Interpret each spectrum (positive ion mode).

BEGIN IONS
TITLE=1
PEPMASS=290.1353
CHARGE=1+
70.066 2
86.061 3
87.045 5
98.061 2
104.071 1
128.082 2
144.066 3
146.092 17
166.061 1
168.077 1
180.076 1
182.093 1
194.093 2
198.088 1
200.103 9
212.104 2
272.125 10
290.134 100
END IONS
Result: The ion is C11H20N3O6+. Estimated probability 0.99. Retention 19 s.

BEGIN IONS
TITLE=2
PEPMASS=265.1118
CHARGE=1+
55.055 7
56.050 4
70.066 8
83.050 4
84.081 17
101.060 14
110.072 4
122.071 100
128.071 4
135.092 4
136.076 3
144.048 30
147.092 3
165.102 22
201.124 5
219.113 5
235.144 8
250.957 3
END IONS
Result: The ion is C12H17N4OS+. Estimated probability 1.00. Retention 21 s.

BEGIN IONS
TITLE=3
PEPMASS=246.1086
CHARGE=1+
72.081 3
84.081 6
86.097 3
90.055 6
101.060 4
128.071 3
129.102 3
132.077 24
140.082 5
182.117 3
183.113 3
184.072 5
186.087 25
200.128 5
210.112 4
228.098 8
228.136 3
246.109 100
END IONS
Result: The ion is C9H16N3O5+. Estimated probability 0.97. Retention 21 s.

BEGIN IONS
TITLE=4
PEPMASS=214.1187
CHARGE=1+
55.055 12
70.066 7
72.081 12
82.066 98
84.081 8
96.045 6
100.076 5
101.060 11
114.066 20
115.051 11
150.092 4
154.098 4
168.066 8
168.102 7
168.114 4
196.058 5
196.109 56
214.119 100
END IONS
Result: Likely formula C9H15N3O3 ([M+H]+, ion C9H16N3O3+). Estimated probability 0.78. Retention 22 s.

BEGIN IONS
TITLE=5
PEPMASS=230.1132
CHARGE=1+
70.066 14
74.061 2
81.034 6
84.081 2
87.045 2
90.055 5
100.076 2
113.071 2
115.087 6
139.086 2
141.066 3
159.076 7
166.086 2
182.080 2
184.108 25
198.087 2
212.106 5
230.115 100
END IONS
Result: The ion is C9H16N3O4+. Estimated probability 0.99. Retention 23 s.

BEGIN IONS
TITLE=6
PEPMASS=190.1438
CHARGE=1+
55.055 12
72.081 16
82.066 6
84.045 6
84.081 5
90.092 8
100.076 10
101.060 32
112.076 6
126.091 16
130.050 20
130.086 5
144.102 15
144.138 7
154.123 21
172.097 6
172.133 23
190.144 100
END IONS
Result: Likely formula C9H19NO3 ([M+H]+, ion C9H20NO3+). Estimated probability 0.98. Retention 24 s.
Structure candidates for C9H19NO3 [M+H]+, most likely first: CC(O)C(C)NCCCCC(=O)O (in silico): 8%; 5-(4-hydroxybutylamino)pentanoic acid, O=C(O)CCCCNCCCCO: 7%; not listed: 85%

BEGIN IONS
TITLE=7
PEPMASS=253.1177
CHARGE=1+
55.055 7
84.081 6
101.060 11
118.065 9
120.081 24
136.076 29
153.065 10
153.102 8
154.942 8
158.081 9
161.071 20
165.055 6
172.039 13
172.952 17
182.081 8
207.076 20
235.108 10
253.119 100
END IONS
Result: Likely formula C12H16N2O4 ([M+H]+, ion C12H17N2O4+). Estimated probability 0.77. Retention 26 s.
Structure candidates for C12H16N2O4 [M+H]+, most likely first: CC(N)C(=O)NC(Cc1ccc(O)cc1)C(=O)O: 32%; not listed: 68%

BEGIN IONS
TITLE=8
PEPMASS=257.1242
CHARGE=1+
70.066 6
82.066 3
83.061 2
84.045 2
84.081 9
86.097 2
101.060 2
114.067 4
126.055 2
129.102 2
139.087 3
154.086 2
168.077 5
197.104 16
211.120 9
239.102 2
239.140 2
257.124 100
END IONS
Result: Ion formula probably C10H17N4O4+. Estimated probability 0.53. Retention 26 s.

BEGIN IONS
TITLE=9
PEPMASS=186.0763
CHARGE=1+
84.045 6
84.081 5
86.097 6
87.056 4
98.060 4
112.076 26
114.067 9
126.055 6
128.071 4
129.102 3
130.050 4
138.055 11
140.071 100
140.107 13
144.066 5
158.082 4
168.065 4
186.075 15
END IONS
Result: The ion is C8H12NO4+. Estimated probability 1.00. Retention 26 s.

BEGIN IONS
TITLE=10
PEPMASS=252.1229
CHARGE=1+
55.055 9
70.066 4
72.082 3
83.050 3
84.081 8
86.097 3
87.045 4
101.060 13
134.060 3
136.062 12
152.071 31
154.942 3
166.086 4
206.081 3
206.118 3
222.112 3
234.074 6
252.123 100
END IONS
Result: The ion is C13H18NO4+. Estimated probability 0.98. Retention 27 s.

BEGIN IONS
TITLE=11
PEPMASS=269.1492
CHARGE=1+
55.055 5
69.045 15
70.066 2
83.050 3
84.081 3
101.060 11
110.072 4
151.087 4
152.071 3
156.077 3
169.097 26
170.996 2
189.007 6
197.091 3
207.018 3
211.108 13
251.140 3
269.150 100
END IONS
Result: Ion formula probably C13H21N2O4+. Estimated probability 0.81. Retention 28 s.

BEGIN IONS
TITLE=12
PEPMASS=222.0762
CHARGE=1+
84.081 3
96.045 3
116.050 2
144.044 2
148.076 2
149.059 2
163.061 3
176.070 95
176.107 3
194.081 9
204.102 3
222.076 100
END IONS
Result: Likely formula C11H11NO4 ([M+H]+, ion C11H12NO4+). Estimated probability 0.92. Retention 30 s.

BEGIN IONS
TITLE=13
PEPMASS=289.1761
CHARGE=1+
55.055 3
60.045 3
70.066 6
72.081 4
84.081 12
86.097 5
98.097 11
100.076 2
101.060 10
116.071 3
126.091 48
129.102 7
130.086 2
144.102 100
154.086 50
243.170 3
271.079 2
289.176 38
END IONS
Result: Likely formula C13H24N2O5 ([M+H]+, ion C13H25N2O5+). Estimated probability 0.93. Retention 31 s.

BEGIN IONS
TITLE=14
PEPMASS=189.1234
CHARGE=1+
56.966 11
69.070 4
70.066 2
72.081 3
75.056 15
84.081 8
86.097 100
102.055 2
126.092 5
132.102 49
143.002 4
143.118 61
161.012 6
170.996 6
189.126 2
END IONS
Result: Likely formula C8H16N2O3 ([M+H]+, ion C8H17N2O3+). Likely class: Carboxylic acids and derivatives. Estimated probability 0.95. Retention 33 s.
Structure candidates for C8H16N2O3 [M+H]+, most likely first: Gly-Ile, CCC(C)C(NC(=O)CN)C(=O)O: 15%; Gly-Leu, CC(C)CC(NC(=O)CN)C(=O)O: 12%; not listed: 73%

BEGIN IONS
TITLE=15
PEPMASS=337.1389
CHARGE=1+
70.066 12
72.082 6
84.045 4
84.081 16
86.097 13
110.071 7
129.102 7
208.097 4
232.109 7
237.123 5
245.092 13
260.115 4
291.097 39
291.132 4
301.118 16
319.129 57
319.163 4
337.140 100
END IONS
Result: Likely formula C16H20N2O6 ([M+H]+, ion C16H21N2O6+). Estimated probability 0.71. Retention 33 s.

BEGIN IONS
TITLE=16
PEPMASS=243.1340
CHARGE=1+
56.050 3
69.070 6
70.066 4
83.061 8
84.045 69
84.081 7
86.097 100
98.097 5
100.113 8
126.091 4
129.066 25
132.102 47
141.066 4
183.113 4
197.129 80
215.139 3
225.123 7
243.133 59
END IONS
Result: The ion is C11H19N2O4+. Likely class: Carboxylic acids and derivatives. Estimated probability 1.00. Retention 34 s.

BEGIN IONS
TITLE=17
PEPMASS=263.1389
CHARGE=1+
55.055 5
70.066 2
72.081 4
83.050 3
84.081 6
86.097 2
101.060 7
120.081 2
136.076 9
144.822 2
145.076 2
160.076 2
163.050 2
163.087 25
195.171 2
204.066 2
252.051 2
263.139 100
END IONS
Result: The ion is C14H19N2O3+. Estimated probability 0.97. Retention 36 s.

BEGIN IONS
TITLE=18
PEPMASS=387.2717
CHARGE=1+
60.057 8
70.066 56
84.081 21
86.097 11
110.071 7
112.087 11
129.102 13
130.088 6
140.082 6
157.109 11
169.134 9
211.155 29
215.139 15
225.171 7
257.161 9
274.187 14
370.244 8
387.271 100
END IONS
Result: Likely formula C17H34N6O4 ([M+H]+, ion C17H35N6O4+). Estimated probability 0.96. Retention 38 s.
Structure candidates for C17H34N6O4 [M+H]+, most likely first: Arg-Val-Ile, CCC(C)C(NC(=O)C(NC(=O)C(N)CCCN=C(N)N)C(C)C)C(=O)O: 18%; Arg-Val-Leu, CC(C)CC(NC(=O)C(NC(=O)C(N)CCCN=C(N)N)C(C)C)C(=O)O: 5%; not listed: 77%

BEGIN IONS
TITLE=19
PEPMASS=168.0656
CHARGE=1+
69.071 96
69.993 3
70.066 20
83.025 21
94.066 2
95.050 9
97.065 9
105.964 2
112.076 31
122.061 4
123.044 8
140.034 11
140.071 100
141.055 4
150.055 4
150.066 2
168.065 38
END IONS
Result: The ion is C8H10NO3+. Estimated probability 0.99. Retention 38 s.

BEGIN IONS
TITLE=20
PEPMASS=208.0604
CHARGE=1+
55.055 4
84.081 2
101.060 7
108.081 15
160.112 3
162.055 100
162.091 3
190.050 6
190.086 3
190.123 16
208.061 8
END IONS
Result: Likely formula C10H9NO4 ([M+H]+, ion C10H10NO4+). Estimated probability 0.90. Retention 39 s.

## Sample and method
Sample origin: Homo sapiens
Instrument: Q Exactive
Extract: methanol-water (1:1)
Treatment: anti-inflammatory diet
Material: feces
Method: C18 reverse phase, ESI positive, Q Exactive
Clinical group: rheumatoid arthritis
Time: visit T1
Dataset: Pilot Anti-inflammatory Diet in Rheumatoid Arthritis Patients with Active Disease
